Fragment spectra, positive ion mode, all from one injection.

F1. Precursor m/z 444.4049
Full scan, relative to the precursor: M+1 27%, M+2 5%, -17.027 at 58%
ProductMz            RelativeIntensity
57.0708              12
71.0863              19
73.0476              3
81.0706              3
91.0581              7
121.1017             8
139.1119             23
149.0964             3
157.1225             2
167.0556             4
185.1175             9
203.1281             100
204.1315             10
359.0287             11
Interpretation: C26H54NO4+; most likely C26H50O4 as [M+NH4]+. No structure assigned. Class: Fatty Acyls. Observed at 29.2 min. Collision energy 30.
Chance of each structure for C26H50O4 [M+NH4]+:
  bis (2ethylhexyl) sebacate, CCCCC(CC)COC(=O)CCCCCCCCC(=O)OCC(CC)CCCC 22%
  Dioctyl sebacate, CCCCCCCCOC(=O)CCCCCCCCC(=O)OCCCCCCCC 8%
  not listed 70%
Fragment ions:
  203.1281 = C10H19O4+
  185.1175 = C10H17O3+
  139.1119 = C9H15O+
  121.1017 = C9H13+
  71.0863 = C5H11+
  57.0708 = C4H9+

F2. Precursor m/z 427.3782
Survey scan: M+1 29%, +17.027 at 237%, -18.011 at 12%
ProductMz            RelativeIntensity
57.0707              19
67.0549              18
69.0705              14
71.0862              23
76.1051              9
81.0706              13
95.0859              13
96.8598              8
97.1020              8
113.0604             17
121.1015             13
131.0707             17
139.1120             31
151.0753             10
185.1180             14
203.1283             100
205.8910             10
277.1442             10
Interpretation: C26H51O4+; most likely C26H50O4 as [M+H]+. No structure assigned. Class: Fatty Acyls. Observed at 29.8 min. Collision energy 30.
Chance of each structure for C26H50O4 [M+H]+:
  bis (2ethylhexyl) sebacate, CCCCC(CC)COC(=O)CCCCCCCCC(=O)OCC(CC)CCCC 11%
  Dioctyl sebacate, CCCCCCCCOC(=O)CCCCCCCCC(=O)OCCCCCCCC 8%
  not listed 81%
Fragment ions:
  203.1283 = C10H19O4+
  185.1180 = C10H17O3+
  151.0753 = C9H11O2+
  139.1120 = C9H15O+
  131.0707 = C6H11O3+
  121.1015 = C9H13+
  113.0604 = C6H9O2+
  97.1020 = C7H13+
  95.0859 = C7H11+
  81.0706 = C6H9+
  71.0862 = C5H11+
  69.0705 = C5H9+
  67.0549 = C5H7+
  57.0707 = C4H9+

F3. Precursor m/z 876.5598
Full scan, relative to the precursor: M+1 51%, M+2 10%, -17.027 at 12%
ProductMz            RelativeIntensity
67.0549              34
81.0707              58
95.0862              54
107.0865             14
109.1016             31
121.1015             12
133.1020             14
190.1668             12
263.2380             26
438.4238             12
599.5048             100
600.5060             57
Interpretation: Lipid: PI 36:4 (C45H79O13P, [M+NH4]+). Only the total of carbons and double bonds is known. Observed at 29.4 min. Collision energy 30.
Fragment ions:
  599.5048 = C39H67O4+
  263.2380 = C18H31O+
  133.1020 = C10H13+
  121.1015 = C9H13+
  109.1016 = C8H13+
  107.0865 = C8H11+
  95.0862 = C7H11+
  81.0707 = C6H9+
  67.0549 = C5H7+

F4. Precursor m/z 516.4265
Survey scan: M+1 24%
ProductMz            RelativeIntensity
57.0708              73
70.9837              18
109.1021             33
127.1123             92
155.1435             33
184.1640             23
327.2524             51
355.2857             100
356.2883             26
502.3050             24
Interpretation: C29H58NO6+; most likely C29H54O6 as [M+NH4]+. No structure assigned. Class: Glycerolipids. Observed at 30.4 min. Collision energy 30.
Fragment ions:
  355.2857 = C21H39O4+
  155.1435 = C10H19O+
  127.1123 = C8H15O+
  109.1021 = C8H13+
  57.0708 = C4H9+

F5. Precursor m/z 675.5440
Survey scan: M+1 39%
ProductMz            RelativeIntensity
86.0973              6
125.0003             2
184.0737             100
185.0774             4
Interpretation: sphingomyelin; SM 32:1;O2; C37H75N2O6P; [M+H]+. Sum composition; the individual chains are not resolved. Observed at 29.4 min. Collision energy 30.
Fragment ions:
  184.0737 = C5H15NO4P+
  86.0973 = C5H12N+

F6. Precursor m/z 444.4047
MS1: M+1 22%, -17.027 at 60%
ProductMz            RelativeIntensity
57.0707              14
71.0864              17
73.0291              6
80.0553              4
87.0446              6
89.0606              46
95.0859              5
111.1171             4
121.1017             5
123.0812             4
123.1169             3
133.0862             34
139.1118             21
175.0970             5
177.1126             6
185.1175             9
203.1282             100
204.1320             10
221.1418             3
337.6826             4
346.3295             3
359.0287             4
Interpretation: C26H54NO4+; most likely C26H50O4 as [M+NH4]+. No structure assigned. Class: Fatty Acyls. Observed at 30.3 min. Collision energy 30.
Chance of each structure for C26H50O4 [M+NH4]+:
  Dioctyl sebacate, CCCCCCCCOC(=O)CCCCCCCCC(=O)OCCCCCCCC 25%
  bis (2ethylhexyl) sebacate, CCCCC(CC)COC(=O)CCCCCCCCC(=O)OCC(CC)CCCC 11%
  bis(6-methylheptyl) decanedioate, CC(C)CCCCCOC(=O)CCCCCCCCC(=O)OCCCCCC(C)C 7%
  not listed 57%
Fragment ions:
  203.1282 = C10H19O4+
  185.1175 = C10H17O3+
  175.0970 = C8H15O4+
  139.1118 = C9H15O+
  121.1017 = C9H13+
  95.0859 = C7H11+
  87.0446 = C4H7O2+
  73.0291 = C3H5O2+
  71.0864 = C5H11+
  57.0707 = C4H9+

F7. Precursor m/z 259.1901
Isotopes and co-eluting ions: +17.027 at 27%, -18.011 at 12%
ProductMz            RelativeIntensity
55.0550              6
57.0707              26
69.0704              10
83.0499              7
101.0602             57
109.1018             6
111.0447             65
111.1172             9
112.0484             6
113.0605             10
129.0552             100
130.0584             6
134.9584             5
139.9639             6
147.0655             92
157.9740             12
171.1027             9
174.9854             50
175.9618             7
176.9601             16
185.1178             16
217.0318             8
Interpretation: C14H27O4+; most likely C14H26O4 as [M+H]+. No structure assigned. Class: Fatty Acyls. Observed at 29.2 min. Collision energy 30.
Chance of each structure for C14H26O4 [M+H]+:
  Diisobutyl adipate, CC(C)COC(=O)CCCCC(=O)OCC(C)C 49%
  dibutyladipate, CCCCOC(=O)CCCCC(=O)OCCCC 13%
  not listed 38%
Fragment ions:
  185.1178 = C10H17O3+
  171.1027 = C9H15O3+
  147.0655 = C6H11O4+
  129.0552 = C6H9O3+
  113.0605 = C6H9O2+
  111.1172 = C8H15+
  111.0447 = C6H7O2+
  109.1018 = C8H13+
  101.0602 = C5H9O2+
  83.0499 = C5H7O+
  69.0704 = C5H9+
  57.0707 = C4H9+
  55.0550 = C4H7+

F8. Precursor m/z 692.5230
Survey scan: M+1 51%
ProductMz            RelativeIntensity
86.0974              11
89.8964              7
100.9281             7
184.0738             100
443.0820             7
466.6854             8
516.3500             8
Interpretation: Level 3: PC 29:0 | C37H74NO8P | [M+H]+. Sum composition; the individual chains are not resolved. Observed at 30.4 min. Collision energy 30.
Fragment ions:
  184.0738 = C5H15NO4P+
  86.0974 = C5H12N+

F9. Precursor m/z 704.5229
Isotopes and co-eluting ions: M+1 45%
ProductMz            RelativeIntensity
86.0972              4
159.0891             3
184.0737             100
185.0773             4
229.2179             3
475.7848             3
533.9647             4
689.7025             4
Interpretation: Lipid: PC 30:1 (C38H74NO8P, [M+H]+). Sum composition; the individual chains are not resolved. Observed at 29.8 min. Collision energy 30.
Fragment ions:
  184.0737 = C5H15NO4P+
  86.0972 = C5H12N+

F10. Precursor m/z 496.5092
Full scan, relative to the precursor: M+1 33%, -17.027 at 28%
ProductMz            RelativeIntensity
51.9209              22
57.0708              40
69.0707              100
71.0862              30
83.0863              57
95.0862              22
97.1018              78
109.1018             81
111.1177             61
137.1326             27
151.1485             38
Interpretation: Composition C32H66NO2+; not identified further. Observed at 28.8 min. Collision energy 30.
Fragment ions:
  151.1485 = C11H19+
  137.1326 = C10H17+
  111.1177 = C8H15+
  109.1018 = C8H13+
  97.1018 = C7H13+
  95.0862 = C7H11+
  83.0863 = C6H11+
  71.0862 = C5H11+
  69.0707 = C5H9+
  57.0708 = C4H9+

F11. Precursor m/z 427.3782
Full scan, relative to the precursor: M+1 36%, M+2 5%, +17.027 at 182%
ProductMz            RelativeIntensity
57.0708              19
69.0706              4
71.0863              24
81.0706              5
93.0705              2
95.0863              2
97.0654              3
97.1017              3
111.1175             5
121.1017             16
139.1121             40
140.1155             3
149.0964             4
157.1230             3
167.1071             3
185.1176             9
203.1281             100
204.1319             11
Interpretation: C26H51O4+; most likely C26H50O4 as [M+H]+. No structure assigned. Class: Fatty Acyls. Observed at 29.2 min. Collision energy 30.
Chance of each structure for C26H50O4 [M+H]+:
  bis (2ethylhexyl) sebacate, CCCCC(CC)COC(=O)CCCCCCCCC(=O)OCC(CC)CCCC 11%
  Dioctyl sebacate, CCCCCCCCOC(=O)CCCCCCCCC(=O)OCCCCCCCC 8%
  not listed 81%
Fragment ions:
  203.1281 = C10H19O4+
  185.1176 = C10H17O3+
  139.1121 = C9H15O+
  121.1017 = C9H13+
  111.1175 = C8H15+
  81.0706 = C6H9+
  71.0863 = C5H11+
  57.0708 = C4H9+

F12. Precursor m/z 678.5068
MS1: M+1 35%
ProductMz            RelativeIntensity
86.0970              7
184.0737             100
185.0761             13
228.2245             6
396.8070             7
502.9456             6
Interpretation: phosphatidylcholine; PC 28:0; C36H72NO8P; [M+H]+. Observed at 29.4 min. Collision energy 30.
Fragment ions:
  184.0737 = C5H15NO4P+
  86.0970 = C5H12N+

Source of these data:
Source given for the study: Reticulitermes speratus
Instrument: Q Exactive
Sample metadata: isolate: KF_MT552; organism: Reticulitermes speratus; tissue: King food
